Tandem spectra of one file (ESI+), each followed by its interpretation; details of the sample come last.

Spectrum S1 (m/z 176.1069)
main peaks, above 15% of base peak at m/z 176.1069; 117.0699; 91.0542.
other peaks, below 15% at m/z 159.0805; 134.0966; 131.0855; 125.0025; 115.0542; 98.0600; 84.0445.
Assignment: The ion is C11H14NO+. Confidence 1.00. tR 5.0 min.
Assigned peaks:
84.0445: C4H6NO+
91.0542: C7H7+
117.0699: C9H9+
131.0855: C10H11+
134.0966: C9H12N+
159.0805: C11H11O+
176.1069: C11H14NO+ (precursor)

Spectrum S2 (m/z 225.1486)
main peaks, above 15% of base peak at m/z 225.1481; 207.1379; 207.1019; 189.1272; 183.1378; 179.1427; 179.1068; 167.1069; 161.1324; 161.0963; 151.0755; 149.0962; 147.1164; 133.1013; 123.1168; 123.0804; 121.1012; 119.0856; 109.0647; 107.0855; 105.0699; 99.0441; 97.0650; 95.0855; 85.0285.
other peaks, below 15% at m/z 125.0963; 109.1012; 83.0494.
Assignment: Ion C13H21O3+, likely [M+H]+ of C13H20O3; structure open. Confidence 0.83. tR 5.2 min.
Assigned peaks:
83.0494: C5H7O+
85.0285: C4H5O2+
95.0855: C7H11+
97.0650: C6H9O+
99.0441: C5H7O2+
105.0699: C8H9+
107.0855: C8H11+
109.0647: C7H9O+
109.1012: C8H13+
119.0856: C9H11+
121.1012: C9H13+
123.0804: C8H11O+
123.1168: C9H15+
125.0963: C8H13O+
133.1013: C10H13+
147.1164: C11H15+
149.0962: C10H13O+
151.0755: C9H11O2+
161.0963: C11H13O+
161.1324: C12H17+
167.1069: C10H15O2+
179.1068: C11H15O2+
179.1427: C12H19O+
183.1378: C11H19O2+
189.1272: C13H17O+
207.1379: C13H19O2+
225.1481: C13H21O3+ (precursor)

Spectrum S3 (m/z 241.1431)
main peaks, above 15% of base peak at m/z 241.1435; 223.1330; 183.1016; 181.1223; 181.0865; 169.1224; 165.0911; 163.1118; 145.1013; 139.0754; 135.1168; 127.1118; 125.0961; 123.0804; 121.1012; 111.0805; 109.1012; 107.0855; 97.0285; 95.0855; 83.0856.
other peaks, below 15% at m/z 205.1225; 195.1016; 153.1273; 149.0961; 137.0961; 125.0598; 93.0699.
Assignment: Ion C13H21O4+, likely [M+H]+ of C13H20O4; structure open. Confidence 0.95. tR 5.0 min.
Assigned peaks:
83.0856: C6H11+
93.0699: C7H9+
95.0855: C7H11+
97.0285: C5H5O2+
107.0855: C8H11+
109.1012: C8H13+
111.0805: C7H11O+
121.1012: C9H13+
123.0804: C8H11O+
125.0598: C7H9O2+
125.0961: C8H13O+
127.1118: C8H15O+
135.1168: C10H15+
137.0961: C9H13O+
139.0754: C8H11O2+
145.1013: C11H13+
149.0961: C10H13O+
153.1273: C10H17O+
163.1118: C11H15O+
165.0911: C10H13O2+
169.1224: C10H17O2+
181.0865: C10H13O3+
181.1223: C11H17O2+
183.1016: C10H15O3+
195.1016: C11H15O3+
205.1225: C13H17O2+
223.1330: C13H19O3+
241.1435: C13H21O4+ (precursor)

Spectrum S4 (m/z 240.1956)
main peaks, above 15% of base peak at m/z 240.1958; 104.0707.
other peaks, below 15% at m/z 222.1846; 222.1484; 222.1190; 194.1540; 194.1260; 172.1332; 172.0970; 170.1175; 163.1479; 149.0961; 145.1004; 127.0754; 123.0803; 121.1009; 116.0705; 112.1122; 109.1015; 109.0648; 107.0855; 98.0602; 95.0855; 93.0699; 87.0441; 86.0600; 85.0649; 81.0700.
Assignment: Ion C14H26NO2+, likely [M+H]+ of C14H25NO2; structure open. Confidence 0.84. tR 4.9 min.
Chance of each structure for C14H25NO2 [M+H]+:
0.11 CC(C)=CCN(CC=C(C)C)CCCC(=O)O (in silico)
0.89 not listed
Assigned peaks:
81.0700: C6H9+
85.0649: C5H9O+
86.0600: C4H8NO+
87.0441: C4H7O2+
93.0699: C7H9+
95.0855: C7H11+
98.0602: C5H8NO+
104.0707: C4H10NO2+
107.0855: C8H11+
109.0648: C7H9O+
109.1015: C8H13+
112.1122: C7H14N+
116.0705: C5H10NO2+
121.1009: C9H13+
123.0803: C8H11O+
127.0754: C7H11O2+
145.1004: C11H13+
163.1479: C12H19+
170.1175: C9H16NO2+
172.1332: C9H18NO2+
194.1540: C12H20NO+
222.1846: C14H24NO+
240.1958: C14H26NO2+ (precursor)

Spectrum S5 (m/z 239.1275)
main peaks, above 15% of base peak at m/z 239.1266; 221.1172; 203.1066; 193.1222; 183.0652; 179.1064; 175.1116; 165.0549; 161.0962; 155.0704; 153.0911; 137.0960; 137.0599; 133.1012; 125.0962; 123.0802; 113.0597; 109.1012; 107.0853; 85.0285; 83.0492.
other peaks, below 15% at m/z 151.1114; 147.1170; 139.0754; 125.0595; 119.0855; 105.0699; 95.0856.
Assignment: The ion is C13H19O4+. Confidence 0.99. tR 5.2 min.
Assigned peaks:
83.0492: C5H7O+
85.0285: C4H5O2+
95.0856: C7H11+
105.0699: C8H9+
107.0853: C8H11+
109.1012: C8H13+
113.0597: C6H9O2+
119.0855: C9H11+
123.0802: C8H11O+
125.0595: C7H9O2+
125.0962: C8H13O+
133.1012: C10H13+
137.0599: C8H9O2+
137.0960: C9H13O+
139.0754: C8H11O2+
147.1170: C11H15+
151.1114: C10H15O+
153.0911: C9H13O2+
155.0704: C8H11O3+
161.0962: C11H13O+
165.0549: C9H9O3+
175.1116: C12H15O+
179.1064: C11H15O2+
183.0652: C9H11O4+
193.1222: C12H17O2+
203.1066: C13H15O2+
221.1172: C13H17O3+
239.1266: C13H19O4+ (precursor)

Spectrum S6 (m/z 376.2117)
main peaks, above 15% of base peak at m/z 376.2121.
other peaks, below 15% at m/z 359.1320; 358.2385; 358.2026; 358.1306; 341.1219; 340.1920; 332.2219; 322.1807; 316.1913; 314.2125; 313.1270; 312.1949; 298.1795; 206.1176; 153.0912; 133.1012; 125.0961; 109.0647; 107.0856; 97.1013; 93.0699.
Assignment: The ion is C21H30NO5+. Confidence 1.00. tR 4.9 min.
Assigned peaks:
93.0699: C7H9+
97.1013: C7H13+
107.0856: C8H11+
109.0647: C7H9O+
125.0961: C8H13O+
133.1012: C10H13+
153.0912: C9H13O2+
206.1176: C12H16NO2+
298.1795: C19H24NO2+
312.1949: C20H26NO2+
314.2125: C20H28NO2+
316.1913: C19H26NO3+
322.1807: C21H24NO2+
332.2219: C20H30NO3+
340.1920: C21H26NO3+
358.2026: C21H28NO4+
376.2121: C21H30NO5+ (precursor)

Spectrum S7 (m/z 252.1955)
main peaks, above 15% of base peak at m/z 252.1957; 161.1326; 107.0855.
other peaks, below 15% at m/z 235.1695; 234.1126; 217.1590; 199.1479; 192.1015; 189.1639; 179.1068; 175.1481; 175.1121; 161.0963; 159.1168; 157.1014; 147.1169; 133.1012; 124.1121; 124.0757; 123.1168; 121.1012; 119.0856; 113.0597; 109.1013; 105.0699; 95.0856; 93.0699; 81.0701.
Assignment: The ion is C15H26NO2+. Confidence 0.99. tR 5.3 min.
Assigned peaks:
81.0701: C6H9+
93.0699: C7H9+
95.0856: C7H11+
105.0699: C8H9+
107.0855: C8H11+
109.1013: C8H13+
113.0597: C6H9O2+
119.0856: C9H11+
121.1012: C9H13+
123.1168: C9H15+
124.0757: C7H10NO+
124.1121: C8H14N+
133.1012: C10H13+
147.1169: C11H15+
157.1014: C12H13+
159.1168: C12H15+
161.1326: C12H17+
175.1121: C12H15O+
175.1481: C13H19+
179.1068: C11H15O2+
189.1639: C14H21+
199.1479: C15H19+
217.1590: C15H21O+
235.1695: C15H23O2+
252.1957: C15H26NO2+ (precursor)

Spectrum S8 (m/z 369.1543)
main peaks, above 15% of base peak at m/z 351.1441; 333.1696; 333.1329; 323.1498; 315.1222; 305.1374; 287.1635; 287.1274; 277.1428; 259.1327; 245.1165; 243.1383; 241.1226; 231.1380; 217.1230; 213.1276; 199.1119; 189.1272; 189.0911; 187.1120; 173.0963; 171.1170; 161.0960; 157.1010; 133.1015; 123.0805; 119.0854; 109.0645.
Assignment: Ion C18H25O8+, likely [M+H]+ of C18H24O8; structure open. Confidence 0.96. tR 5.3 min.
Assigned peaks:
109.0645: C7H9O+
119.0854: C9H11+
123.0805: C8H11O+
133.1015: C10H13+
157.1010: C12H13+
161.0960: C11H13O+
171.1170: C13H15+
173.0963: C12H13O+
187.1120: C13H15O+
189.0911: C12H13O2+
189.1272: C13H17O+
199.1119: C14H15O+
213.1276: C15H17O+
217.1230: C14H17O2+
231.1380: C15H19O2+
241.1226: C16H17O2+
243.1383: C16H19O2+
245.1165: C15H17O3+
259.1327: C16H19O3+
277.1428: C16H21O4+
287.1274: C17H19O4+
305.1374: C17H21O5+
315.1222: C18H19O5+
323.1498: C17H23O6+
333.1329: C18H21O6+
351.1441: C18H23O7+

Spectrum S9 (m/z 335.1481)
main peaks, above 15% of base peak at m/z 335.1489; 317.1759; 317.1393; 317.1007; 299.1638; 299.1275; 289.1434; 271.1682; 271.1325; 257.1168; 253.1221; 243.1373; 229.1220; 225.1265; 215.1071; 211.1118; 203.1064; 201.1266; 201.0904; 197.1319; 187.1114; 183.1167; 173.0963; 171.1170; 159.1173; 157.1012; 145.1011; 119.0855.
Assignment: The ion is C18H23O6+. Confidence 1.00. tR 5.0 min.
Assigned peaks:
119.0855: C9H11+
145.1011: C11H13+
157.1012: C12H13+
159.1173: C12H15+
171.1170: C13H15+
173.0963: C12H13O+
183.1167: C14H15+
187.1114: C13H15O+
197.1319: C15H17+
201.0904: C13H13O2+
201.1266: C14H17O+
203.1064: C13H15O2+
211.1118: C15H15O+
215.1071: C14H15O2+
225.1265: C16H17O+
229.1220: C15H17O2+
243.1373: C16H19O2+
253.1221: C17H17O2+
257.1168: C16H17O3+
271.1325: C17H19O3+
289.1434: C17H21O4+
299.1275: C18H19O4+
317.1393: C18H21O5+
335.1489: C18H23O6+ (precursor)

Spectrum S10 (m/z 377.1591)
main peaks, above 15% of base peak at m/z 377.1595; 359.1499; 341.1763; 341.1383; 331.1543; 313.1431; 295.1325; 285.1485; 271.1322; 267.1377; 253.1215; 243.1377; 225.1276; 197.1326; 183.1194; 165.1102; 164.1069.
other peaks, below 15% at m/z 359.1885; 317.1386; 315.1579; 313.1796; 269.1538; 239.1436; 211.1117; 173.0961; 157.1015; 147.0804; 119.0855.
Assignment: Ion formula probably C20H25O7+. Confidence 0.78. tR 5.2 min.
Assigned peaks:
119.0855: C9H11+
147.0804: C10H11O+
157.1015: C12H13+
173.0961: C12H13O+
197.1326: C15H17+
211.1117: C15H15O+
225.1276: C16H17O+
239.1436: C17H19O+
243.1377: C16H19O2+
253.1215: C17H17O2+
267.1377: C18H19O2+
269.1538: C18H21O2+
271.1322: C17H19O3+
285.1485: C18H21O3+
295.1325: C19H19O3+
313.1431: C19H21O4+
315.1579: C19H23O4+
317.1386: C18H21O5+
331.1543: C19H23O5+
341.1383: C20H21O5+
359.1499: C20H23O6+
377.1595: C20H25O7+ (precursor)

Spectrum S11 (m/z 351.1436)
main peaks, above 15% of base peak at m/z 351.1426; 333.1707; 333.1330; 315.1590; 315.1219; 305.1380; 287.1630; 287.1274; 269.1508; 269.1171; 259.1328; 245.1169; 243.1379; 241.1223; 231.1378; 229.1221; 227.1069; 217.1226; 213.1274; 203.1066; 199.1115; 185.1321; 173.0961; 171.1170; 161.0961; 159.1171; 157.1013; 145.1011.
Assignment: The ion is C18H23O7+. Confidence 1.00. tR 5.1 min.
Assigned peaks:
145.1011: C11H13+
157.1013: C12H13+
159.1171: C12H15+
161.0961: C11H13O+
171.1170: C13H15+
173.0961: C12H13O+
185.1321: C14H17+
199.1115: C14H15O+
203.1066: C13H15O2+
213.1274: C15H17O+
217.1226: C14H17O2+
227.1069: C15H15O2+
229.1221: C15H17O2+
231.1378: C15H19O2+
241.1223: C16H17O2+
243.1379: C16H19O2+
245.1169: C15H17O3+
259.1328: C16H19O3+
269.1171: C17H17O3+
287.1274: C17H19O4+
305.1380: C17H21O5+
315.1219: C18H19O5+
333.1330: C18H21O6+
351.1426: C18H23O7+ (precursor)

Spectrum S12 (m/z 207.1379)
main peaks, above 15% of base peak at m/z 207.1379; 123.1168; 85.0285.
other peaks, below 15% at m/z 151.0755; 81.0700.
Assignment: The ion is C13H19O2+. Confidence 1.00. tR 5.1 min.
Assigned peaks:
85.0285: C4H5O2+
123.1168: C9H15+
151.0755: C9H11O2+
207.1379: C13H19O2+ (precursor)

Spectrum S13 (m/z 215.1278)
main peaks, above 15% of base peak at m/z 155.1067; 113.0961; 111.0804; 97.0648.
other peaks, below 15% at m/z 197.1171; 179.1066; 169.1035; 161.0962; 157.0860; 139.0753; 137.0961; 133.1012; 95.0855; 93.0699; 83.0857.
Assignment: The ion is C11H19O4+. Likely class: Keto acids and derivatives. Confidence 1.00. tR 4.9 min.
Assigned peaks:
83.0857: C6H11+
95.0855: C7H11+
97.0648: C6H9O+
111.0804: C7H11O+
113.0961: C7H13O+
139.0753: C8H11O2+
155.1067: C9H15O2+
157.0860: C8H13O3+
161.0962: C11H13O+

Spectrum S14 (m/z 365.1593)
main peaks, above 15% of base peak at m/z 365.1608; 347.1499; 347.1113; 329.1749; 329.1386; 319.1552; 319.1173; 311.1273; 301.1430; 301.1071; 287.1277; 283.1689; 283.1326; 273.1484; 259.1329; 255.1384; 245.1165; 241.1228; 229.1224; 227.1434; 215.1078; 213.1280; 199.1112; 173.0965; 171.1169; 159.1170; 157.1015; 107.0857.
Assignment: The ion is C19H25O7+. Confidence 1.00. tR 5.0 min.
Assigned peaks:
107.0857: C8H11+
157.1015: C12H13+
159.1170: C12H15+
171.1169: C13H15+
173.0965: C12H13O+
199.1112: C14H15O+
213.1280: C15H17O+
227.1434: C16H19O+
229.1224: C15H17O2+
241.1228: C16H17O2+
245.1165: C15H17O3+
255.1384: C17H19O2+
259.1329: C16H19O3+
273.1484: C17H21O3+
283.1326: C18H19O3+
287.1277: C17H19O4+
301.1071: C17H17O5+
301.1430: C18H21O4+
311.1273: C19H19O4+
319.1173: C17H19O6+
319.1552: C18H23O5+
329.1386: C19H21O5+
347.1499: C19H23O6+
365.1608: C19H25O7+ (precursor)

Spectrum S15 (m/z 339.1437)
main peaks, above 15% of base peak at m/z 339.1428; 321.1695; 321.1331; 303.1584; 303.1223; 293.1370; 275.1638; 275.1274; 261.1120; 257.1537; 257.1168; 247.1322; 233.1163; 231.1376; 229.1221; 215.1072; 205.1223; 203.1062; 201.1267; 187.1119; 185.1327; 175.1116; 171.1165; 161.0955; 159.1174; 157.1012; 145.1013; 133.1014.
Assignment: Ion C17H23O7+, likely [M+H]+ of C17H22O7; structure open. Confidence 0.96. tR 5.1 min.
Assigned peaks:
133.1014: C10H13+
145.1013: C11H13+
157.1012: C12H13+
159.1174: C12H15+
161.0955: C11H13O+
171.1165: C13H15+
175.1116: C12H15O+
185.1327: C14H17+
187.1119: C13H15O+
201.1267: C14H17O+
203.1062: C13H15O2+
205.1223: C13H17O2+
215.1072: C14H15O2+
229.1221: C15H17O2+
231.1376: C15H19O2+
233.1163: C14H17O3+
247.1322: C15H19O3+
257.1168: C16H17O3+
261.1120: C15H17O4+
275.1274: C16H19O4+
303.1223: C17H19O5+
321.1331: C17H21O6+
339.1428: C17H23O7+ (precursor)

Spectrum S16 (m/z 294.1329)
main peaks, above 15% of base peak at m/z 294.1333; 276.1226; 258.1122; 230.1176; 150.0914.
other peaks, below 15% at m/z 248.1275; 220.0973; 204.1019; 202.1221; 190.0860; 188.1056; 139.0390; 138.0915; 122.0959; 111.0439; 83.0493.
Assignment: Ion C15H20NO5+, likely [M+H]+ of C15H19NO5; structure open. Confidence 0.84. tR 4.9 min.
Assigned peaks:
138.0915: C8H12NO+
139.0390: C7H7O3+
150.0914: C9H12NO+
202.1221: C13H16NO+
230.1176: C14H16NO2+
248.1275: C14H18NO3+
258.1122: C15H16NO3+
276.1226: C15H18NO4+
294.1333: C15H20NO5+ (precursor)

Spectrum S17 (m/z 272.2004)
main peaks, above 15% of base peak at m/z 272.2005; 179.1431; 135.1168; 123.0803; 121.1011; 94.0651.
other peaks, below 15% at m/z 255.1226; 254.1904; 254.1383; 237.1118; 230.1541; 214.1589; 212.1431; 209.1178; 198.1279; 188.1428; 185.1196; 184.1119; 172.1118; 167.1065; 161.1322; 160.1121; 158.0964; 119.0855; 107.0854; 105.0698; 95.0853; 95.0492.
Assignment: The ion is C18H26NO+. Confidence 0.99. tR 5.0 min.
Assigned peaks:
94.0651: C6H8N+
95.0853: C7H11+
107.0854: C8H11+
121.1011: C9H13+
123.0803: C8H11O+
135.1168: C10H15+
161.1322: C12H17+
172.1118: C12H14N+
179.1431: C12H19O+
212.1431: C15H18N+
214.1589: C15H20N+
254.1904: C18H24N+
272.2005: C18H26NO+ (precursor)

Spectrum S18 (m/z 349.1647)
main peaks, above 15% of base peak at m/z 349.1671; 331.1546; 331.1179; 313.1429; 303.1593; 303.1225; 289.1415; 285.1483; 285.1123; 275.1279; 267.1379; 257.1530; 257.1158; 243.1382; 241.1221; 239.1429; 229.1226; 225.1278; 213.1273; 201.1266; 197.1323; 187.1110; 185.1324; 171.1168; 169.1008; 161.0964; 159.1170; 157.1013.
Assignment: Unassigned. tR 5.1 min.

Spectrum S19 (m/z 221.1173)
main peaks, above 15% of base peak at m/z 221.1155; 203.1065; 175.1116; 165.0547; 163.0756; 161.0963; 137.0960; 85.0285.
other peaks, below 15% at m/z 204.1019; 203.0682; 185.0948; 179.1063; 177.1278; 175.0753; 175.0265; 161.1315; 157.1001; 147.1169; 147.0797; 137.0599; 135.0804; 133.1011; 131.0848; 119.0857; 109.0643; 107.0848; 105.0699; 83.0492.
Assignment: The ion is C13H17O3+. Confidence 1.00. tR 5.3 min.
Assigned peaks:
83.0492: C5H7O+
85.0285: C4H5O2+
105.0699: C8H9+
119.0857: C9H11+
133.1011: C10H13+
135.0804: C9H11O+
137.0599: C8H9O2+
137.0960: C9H13O+
147.1169: C11H15+
161.0963: C11H13O+
163.0756: C10H11O2+
165.0547: C9H9O3+
175.0753: C11H11O2+
175.1116: C12H15O+
177.1278: C12H17O+
179.1063: C11H15O2+
203.1065: C13H15O2+
221.1155: C13H17O3+ (precursor)

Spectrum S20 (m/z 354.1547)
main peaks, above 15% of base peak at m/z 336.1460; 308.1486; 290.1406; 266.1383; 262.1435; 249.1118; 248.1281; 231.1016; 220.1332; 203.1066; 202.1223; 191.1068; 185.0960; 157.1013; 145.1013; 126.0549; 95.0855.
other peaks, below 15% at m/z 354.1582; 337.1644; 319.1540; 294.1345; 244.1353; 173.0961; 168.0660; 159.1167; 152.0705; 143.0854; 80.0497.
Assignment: The ion is C17H24NO7+. Confidence 1.00. tR 4.9 min.
Assigned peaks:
80.0497: C5H6N+
95.0855: C7H11+
126.0549: C6H8NO2+
143.0854: C11H11+
145.1013: C11H13+
152.0705: C8H10NO2+
157.1013: C12H13+
159.1167: C12H15+
168.0660: C8H10NO3+
173.0961: C12H13O+
185.0960: C13H13O+
191.1068: C12H15O2+
202.1223: C13H16NO+
203.1066: C13H15O2+
220.1332: C13H18NO2+
231.1016: C14H15O3+
248.1281: C14H18NO3+
249.1118: C14H17O4+
262.1435: C15H20NO3+
266.1383: C14H20NO4+
294.1345: C15H20NO5+
308.1486: C16H22NO5+
354.1582: C17H24NO7+ (precursor)

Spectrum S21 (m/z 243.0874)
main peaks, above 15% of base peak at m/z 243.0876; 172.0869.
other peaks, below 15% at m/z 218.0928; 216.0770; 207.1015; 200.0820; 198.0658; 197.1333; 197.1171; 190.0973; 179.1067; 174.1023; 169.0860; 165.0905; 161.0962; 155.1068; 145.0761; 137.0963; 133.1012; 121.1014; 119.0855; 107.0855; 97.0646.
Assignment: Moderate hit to lumichrome, c1c(C)c(C)cc2nc3c(=O)[nH]c(=O)[nH]c3nc12; C12H10N4O2 as [M+H]+. The formula is firmer than the structure. Class: Organoheterocyclic compounds > Pteridines and derivatives. tR 5.2 min.
Assigned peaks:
172.0869: C10H10N3+
198.0658: C11H8N3O+
200.0820: C11H10N3O+
216.0770: C11H10N3O2+
243.0876: C12H11N4O2+ (precursor)

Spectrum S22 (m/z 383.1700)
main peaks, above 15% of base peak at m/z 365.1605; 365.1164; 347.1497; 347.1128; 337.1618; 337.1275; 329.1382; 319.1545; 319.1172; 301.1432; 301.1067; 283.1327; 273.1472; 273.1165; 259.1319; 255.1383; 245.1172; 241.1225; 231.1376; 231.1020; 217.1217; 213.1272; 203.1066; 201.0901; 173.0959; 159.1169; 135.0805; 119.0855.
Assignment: Ion C19H27O8+, likely [M+H]+ of C19H26O8; structure open. Confidence 0.93. tR 4.9 min.
Assigned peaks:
119.0855: C9H11+
135.0805: C9H11O+
159.1169: C12H15+
173.0959: C12H13O+
201.0901: C13H13O2+
203.1066: C13H15O2+
213.1272: C15H17O+
217.1217: C14H17O2+
231.1020: C14H15O3+
231.1376: C15H19O2+
241.1225: C16H17O2+
245.1172: C15H17O3+
255.1383: C17H19O2+
259.1319: C16H19O3+
283.1327: C18H19O3+
301.1067: C17H17O5+
301.1432: C18H21O4+
319.1172: C17H19O6+
319.1545: C18H23O5+
329.1382: C19H21O5+
337.1275: C17H21O7+
347.1497: C19H23O6+
365.1605: C19H25O7+

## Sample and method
Source given for the study: environmental samples
Acquired on: Q Exactive
Latitude and longitude as deposited: 34.85 N, 121.56 W
Material: seawater dissolved organic matter
Method: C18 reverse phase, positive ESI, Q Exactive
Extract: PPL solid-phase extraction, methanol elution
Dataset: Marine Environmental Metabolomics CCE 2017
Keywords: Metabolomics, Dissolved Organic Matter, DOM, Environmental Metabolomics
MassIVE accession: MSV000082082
